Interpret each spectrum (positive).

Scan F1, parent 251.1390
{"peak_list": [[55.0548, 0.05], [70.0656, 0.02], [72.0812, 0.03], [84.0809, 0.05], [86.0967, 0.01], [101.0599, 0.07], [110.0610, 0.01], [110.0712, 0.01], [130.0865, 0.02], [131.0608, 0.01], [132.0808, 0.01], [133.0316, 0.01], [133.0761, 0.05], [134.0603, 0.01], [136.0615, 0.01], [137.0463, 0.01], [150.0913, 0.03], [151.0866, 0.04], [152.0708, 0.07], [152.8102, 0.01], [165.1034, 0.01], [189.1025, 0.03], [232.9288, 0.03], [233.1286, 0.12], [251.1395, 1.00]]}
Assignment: Ion formula C13H19N2O3+; adduct and structure open. Observed at 32 s.
Annotated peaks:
- 55.0548: C4H7+
- 70.0656: C4H8N+
- 72.0812: C4H10N+
- 84.0809: C5H10N+
- 86.0967: C5H12N+
- 101.0599: C5H9O2+
- 110.0610: C6H8NO+
- 130.0865: C6H12NO2+
- 131.0608: C8H7N2+
- 132.0808: C9H10N+
- 133.0761: C8H9N2+
- 134.0603: C8H8NO+
- 150.0913: C9H12NO+
- 151.0866: C8H11N2O+
- 152.0708: C8H10NO2+ (C5H9NO lost)
- 165.1034: C9H13N2O+ (C4H6O2 lost)
- 189.1025: C11H13N2O+ (C2H6O2 lost)
- 233.1286: C13H17N2O2+ (H2O lost)
- 251.1395: C13H19N2O3+ precursor

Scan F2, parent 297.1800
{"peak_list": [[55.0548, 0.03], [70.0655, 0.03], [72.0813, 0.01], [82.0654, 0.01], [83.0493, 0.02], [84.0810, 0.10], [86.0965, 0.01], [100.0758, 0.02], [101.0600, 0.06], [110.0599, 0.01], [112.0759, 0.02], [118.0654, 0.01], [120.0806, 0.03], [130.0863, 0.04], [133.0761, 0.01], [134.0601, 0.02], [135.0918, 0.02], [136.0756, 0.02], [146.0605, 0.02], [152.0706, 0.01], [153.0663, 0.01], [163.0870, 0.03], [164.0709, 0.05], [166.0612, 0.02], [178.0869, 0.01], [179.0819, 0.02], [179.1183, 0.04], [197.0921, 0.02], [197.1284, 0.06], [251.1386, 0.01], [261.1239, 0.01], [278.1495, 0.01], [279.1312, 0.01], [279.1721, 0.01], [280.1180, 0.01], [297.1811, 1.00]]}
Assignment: Ion C15H25N2O4+; neutral C15H24N2O4, RDBE 5; structure open. Observed at 29 s.
Annotated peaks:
- 55.0548: C4H7+
- 70.0655: C4H8N+
- 72.0813: C4H10N+
- 82.0654: C5H8N+
- 83.0493: C5H7O+
- 84.0810: C5H10N+
- 86.0965: C5H12N+
- 100.0758: C5H10NO+
- 101.0600: C5H9O2+
- 110.0599: C6H8NO+
- 112.0759: C6H10NO+
- 118.0654: C8H8N+
- 120.0806: C8H10N+
- 130.0863: C6H12NO2+
- 133.0761: C8H9N2+
- 134.0601: C8H8NO+
- 135.0918: C8H11N2+
- 136.0756: C8H10NO+
- 146.0605: C9H8NO+
- 152.0706: C8H10NO2+
- 153.0663: C7H9N2O2+
- 163.0870: C9H11N2O+
- 164.0709: C9H10NO2+
- 178.0869: C10H12NO2+
- 179.0819: C9H11N2O2+
- 179.1183: C10H15N2O+
- 197.0921: C9H13N2O3+
- 197.1284: C10H17N2O2+
- 251.1386: C13H19N2O3+ (C2H6O lost)
- 279.1721: C15H23N2O3+ (H2O lost)
- 297.1811: C15H25N2O4+ precursor

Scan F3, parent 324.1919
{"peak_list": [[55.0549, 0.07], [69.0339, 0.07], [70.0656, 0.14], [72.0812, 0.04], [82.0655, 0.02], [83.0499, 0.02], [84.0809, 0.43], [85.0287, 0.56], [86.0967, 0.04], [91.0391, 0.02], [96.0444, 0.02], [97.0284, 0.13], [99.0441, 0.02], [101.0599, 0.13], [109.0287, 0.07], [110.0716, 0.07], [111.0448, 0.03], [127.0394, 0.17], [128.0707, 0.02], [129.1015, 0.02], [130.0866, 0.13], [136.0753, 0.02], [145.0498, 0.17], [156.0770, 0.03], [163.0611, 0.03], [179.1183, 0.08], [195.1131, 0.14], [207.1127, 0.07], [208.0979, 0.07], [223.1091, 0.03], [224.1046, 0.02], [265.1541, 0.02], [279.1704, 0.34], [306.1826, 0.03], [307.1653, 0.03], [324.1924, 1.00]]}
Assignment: Level 4: C16H25N3O4 | [M+H]+. Observed at 25 s.
Annotated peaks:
- 55.0549: C4H7+
- 69.0339: C4H5O+
- 70.0656: C4H8N+
- 72.0812: C4H10N+
- 84.0809: C5H10N+
- 85.0287: C4H5O2+
- 86.0967: C5H12N+
- 96.0444: C5H6NO+
- 97.0284: C5H5O2+
- 101.0599: C5H9O2+
- 109.0287: C6H5O2+
- 110.0716: C5H8N3+
- 111.0448: C6H7O2+
- 127.0394: C6H7O3+
- 129.1015: C6H13N2O+
- 130.0866: C6H12NO2+
- 145.0498: C6H9O4+
- 156.0770: C6H10N3O2+
- 179.1183: C10H15N2O+
- 195.1131: C10H15N2O2+
- 207.1127: C11H15N2O2+
- 208.0979: C11H14NO3+
- 223.1091: C11H15N2O3+
- 279.1704: C15H23N2O3+ (CH3NO lost)
- 306.1826: C16H24N3O3+ (H2O lost)
- 307.1653: C16H23N2O4+ (NH3 lost)
- 324.1924: C16H26N3O4+ precursor

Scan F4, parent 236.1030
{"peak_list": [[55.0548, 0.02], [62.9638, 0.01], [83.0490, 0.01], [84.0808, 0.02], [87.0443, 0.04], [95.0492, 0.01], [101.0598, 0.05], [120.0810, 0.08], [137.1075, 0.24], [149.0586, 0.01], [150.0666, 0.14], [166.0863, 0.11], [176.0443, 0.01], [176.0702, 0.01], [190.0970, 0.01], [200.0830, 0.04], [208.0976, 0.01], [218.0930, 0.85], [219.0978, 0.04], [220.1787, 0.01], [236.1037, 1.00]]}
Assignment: Likely formula C11H13N3O3 ([M+H]+, ion C11H14N3O3+). Observed at 55 s.
Annotated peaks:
- 87.0443: C4H7O2+
- 101.0598: C5H9O2+
- 120.0810: C8H10N+
- 137.1075: C8H13N2+ (C3HNO3 lost)
- 150.0666: C7H8N3O+ (C4H6O2 lost)
- 166.0863: C9H12NO2+ (C2H2N2O lost)
- 200.0830: C11H10N3O+ (2 H2O lost)
- 218.0930: C11H12N3O2+ (H2O lost)
- 236.1037: C11H14N3O3+ precursor
Chance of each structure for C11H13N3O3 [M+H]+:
- 4-[(2-oxo-1,3-dihydrobenzimidazol-5-yl)amino]butanoic acid, O=C(O)CCCNc1ccc2[nH]c(=O)[nH]c2c1 (37%)
- something else (63%)

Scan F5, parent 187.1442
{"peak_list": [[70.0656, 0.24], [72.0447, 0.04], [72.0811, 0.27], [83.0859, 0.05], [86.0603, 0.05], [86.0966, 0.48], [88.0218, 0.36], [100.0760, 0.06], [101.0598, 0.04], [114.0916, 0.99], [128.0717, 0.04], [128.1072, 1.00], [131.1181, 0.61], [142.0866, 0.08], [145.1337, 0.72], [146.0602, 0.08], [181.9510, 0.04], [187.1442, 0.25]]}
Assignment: Likely formula C9H18N2O2 ([M+H]+, ion C9H19N2O2+). Observed at 40 s.
Annotated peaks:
- 70.0656: C4H8N+
- 72.0447: C3H6NO+
- 72.0811: C4H10N+
- 83.0859: C6H11+
- 86.0603: C4H8NO+
- 86.0966: C5H12N+
- 100.0760: C5H10NO+ (C4H9NO lost)
- 101.0598: C5H9O2+ (C4H10N2 lost)
- 114.0916: C6H12NO+ (C3H7NO lost)
- 128.1072: C7H14NO+ (C2H5NO lost)
- 131.1181: C6H15N2O+ (C3H4O lost)
- 142.0866: C7H12NO2+ (C2H7N lost)
- 145.1337: C7H17N2O+ (C2H2O lost)
- 187.1442: C9H19N2O2+ precursor
Chance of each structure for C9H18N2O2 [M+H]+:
- N-(4-acetamidobutyl)propanamide, CCC(=O)NCCCCNC(C)=O (in silico) (20%)
- something else (80%)

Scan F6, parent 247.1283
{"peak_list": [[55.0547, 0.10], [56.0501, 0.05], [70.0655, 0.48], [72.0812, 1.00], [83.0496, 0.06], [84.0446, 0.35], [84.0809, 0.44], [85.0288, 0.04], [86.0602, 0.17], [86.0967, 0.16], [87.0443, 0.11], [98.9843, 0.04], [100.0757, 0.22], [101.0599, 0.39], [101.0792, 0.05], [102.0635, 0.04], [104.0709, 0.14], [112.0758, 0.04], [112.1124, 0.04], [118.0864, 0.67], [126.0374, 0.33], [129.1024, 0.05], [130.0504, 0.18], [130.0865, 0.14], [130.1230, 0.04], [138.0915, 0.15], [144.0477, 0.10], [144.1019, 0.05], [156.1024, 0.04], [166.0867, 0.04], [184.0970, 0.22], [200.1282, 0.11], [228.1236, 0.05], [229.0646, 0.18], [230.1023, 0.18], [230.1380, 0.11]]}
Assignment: Likely formula C10H18N2O5 ([M+H]+, ion C10H19N2O5+). Observed at 28 s.
Annotated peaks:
- 55.0547: C4H7+
- 56.0501: C3H6N+
- 70.0655: C4H8N+
- 72.0812: C4H10N+
- 83.0496: C5H7O+
- 84.0446: C4H6NO+
- 84.0809: C5H10N+
- 85.0288: C4H5O2+
- 86.0602: C4H8NO+
- 86.0967: C5H12N+
- 87.0443: C4H7O2+
- 100.0757: C5H10NO+
- 101.0599: C5H9O2+
- 104.0709: C4H10NO2+
- 118.0864: C5H12NO2+
- 129.1024: C6H13N2O+
- 130.0504: C5H8NO3+
- 130.0865: C6H12NO2+
- 138.0915: C8H12NO+
- 144.1019: C7H14NO2+
- 156.1024: C8H14NO2+ (C2H5NO3 lost)
- 184.0970: C9H14NO3+ (CH5NO2 lost)
- 230.1023: C10H16NO5+ (NH3 lost)
Chance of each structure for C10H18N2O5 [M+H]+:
- gamma-glutamylvaline, CC(C)C(NC(=O)CCC(N)C(=O)O)C(=O)O (49%)
- 2-amino-5-[[(1S)-1-carboxybutyl]amino]-5-oxopentanoic acid, CCCC(NC(=O)CCC(N)C(=O)O)C(=O)O (9%)
- H-glu-val-oh, CC(C)C(NC(=O)C(N)CCC(=O)O)C(=O)O (5%)
- something else (37%)

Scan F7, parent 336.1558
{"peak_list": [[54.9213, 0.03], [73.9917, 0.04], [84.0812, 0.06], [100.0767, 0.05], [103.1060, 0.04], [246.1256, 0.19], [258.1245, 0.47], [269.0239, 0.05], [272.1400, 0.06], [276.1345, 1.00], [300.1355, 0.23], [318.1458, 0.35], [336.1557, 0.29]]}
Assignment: Likely formula C16H21N3O5 ([M+H]+, ion C16H22N3O5+). Observed at 69 s.
Annotated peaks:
- 84.0812: C5H10N+
- 100.0767: C5H10NO+
- 246.1256: C15H18O3+•
- 258.1245: C14H16N3O2+ (C2H6O3 lost)
- 272.1400: C15H18N3O2+ (CH2O2 + H2O lost)
- 276.1345: C14H18N3O3+ (C2H4O2 lost)
- 300.1355: C16H18N3O3+ (2 H2O lost)
- 318.1458: C16H20N3O4+ (H2O lost)
- 336.1557: C16H22N3O5+ precursor

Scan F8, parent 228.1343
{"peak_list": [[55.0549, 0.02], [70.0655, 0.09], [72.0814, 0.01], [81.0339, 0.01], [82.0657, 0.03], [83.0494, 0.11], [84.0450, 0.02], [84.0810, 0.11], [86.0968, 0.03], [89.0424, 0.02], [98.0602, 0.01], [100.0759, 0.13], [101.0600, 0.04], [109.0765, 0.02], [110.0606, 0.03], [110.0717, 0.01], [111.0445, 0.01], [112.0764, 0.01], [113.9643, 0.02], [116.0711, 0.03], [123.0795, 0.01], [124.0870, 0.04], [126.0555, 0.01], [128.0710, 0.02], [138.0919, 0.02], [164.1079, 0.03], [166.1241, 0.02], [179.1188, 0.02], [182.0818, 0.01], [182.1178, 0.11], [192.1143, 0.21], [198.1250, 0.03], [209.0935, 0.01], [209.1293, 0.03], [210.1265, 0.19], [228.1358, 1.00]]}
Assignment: Ion formula C10H18N3O3+; adduct and structure open. This ion alone may not settle the call. Observed at 30 s.
Annotated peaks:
- 55.0549: C4H7+
- 70.0655: C4H8N+
- 72.0814: C4H10N+
- 81.0339: C5H5O+
- 82.0657: C5H8N+
- 83.0494: C5H7O+
- 84.0450: C4H6NO+
- 84.0810: C5H10N+
- 86.0968: C5H12N+
- 98.0602: C5H8NO+
- 100.0759: C5H10NO+
- 101.0600: C5H9O2+
- 109.0765: C6H9N2+
- 110.0606: C6H8NO+
- 110.0717: C5H8N3+
- 111.0445: C6H7O2+
- 116.0711: C5H10NO2+
- 124.0870: C6H10N3+
- 126.0555: C6H8NO2+
- 128.0710: C6H10NO2+
- 138.0919: C8H12NO+ (C2H6N2O2 lost)
- 182.0818: C9H12NO3+ (CH6N2 lost)
- 192.1143: C10H14N3O+ (2 H2O lost)
- 198.1250: C9H16N3O2+ (CH2O lost)
- 228.1358: C10H18N3O3+ precursor

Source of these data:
Source: Rattus norvegicus
Instrument: Q Exactive
Preparation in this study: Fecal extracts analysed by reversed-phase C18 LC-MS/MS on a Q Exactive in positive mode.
Sample metadata: material: feces; treatment: prebiotic diet
Study: ONR Primary - Rat - fecal
Accession: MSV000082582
